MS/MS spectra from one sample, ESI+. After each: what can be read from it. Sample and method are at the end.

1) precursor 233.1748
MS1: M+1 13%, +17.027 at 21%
57.034:999[C3H5O+ (loss of C9H20O3)] 57.064:71 59.050:388[C3H7O+ (loss of C9H18O3)] 62.047:69 62.920:65 64.936:66 178.034:68 186.010:79
Call: Composition C12H25O4+; not identified further. Confidence 0.90. Retention time: 4.5 min. Energy setting: 35.
Possible structures (probability): Tetrapropylene glycol, CC(O)COC(C)COC(C)COC(C)CO as [M+H-H2O]+: 0.04; 3-[3-(3-prop-2-enoxypropoxy)propoxy]propan-1-ol, C=CCOCCCOCCCOCCCO as [M+H]+: 0.03; CC=COC(C)COCC(C)OCC(C)O as [M+H]+ (in silico): 0.03; not listed: 0.90

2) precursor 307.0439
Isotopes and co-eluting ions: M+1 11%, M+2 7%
50.927:370 57.070:424[C4H9+] 149.024:840 173.869:462 174.039:999[C4H6N4O4+•] 175.002:615[C5H4KN4O+ (loss of C5H8O4)] 307.045:662[precursor]
Call: Composition C10H12KN4O5+; not identified further. This ion alone may not settle the call. Confidence 0.93. Retention time: 4.5 min. Energy setting: 35.

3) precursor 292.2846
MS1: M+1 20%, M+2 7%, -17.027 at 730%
57.070:503[C4H9+] 59.050:999[C3H7O+] 69.070:47[C5H9+] 71.086:536[C5H11+] 85.102:373[C6H13+] 117.092:129[C6H13O2+ (loss of C10H25NO)] 135.102:74[C6H15O3+ (loss of C10H23N)]
Call: Ion C16H38NO3+, likely [M+NH4]+ of C16H34O3; structure open. Confidence 0.95. Retention time: 4.5 min. Energy setting: 35.

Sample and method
Species: Vibrio cholerae
Acquired on: Thermo Fusion Orbitrap
This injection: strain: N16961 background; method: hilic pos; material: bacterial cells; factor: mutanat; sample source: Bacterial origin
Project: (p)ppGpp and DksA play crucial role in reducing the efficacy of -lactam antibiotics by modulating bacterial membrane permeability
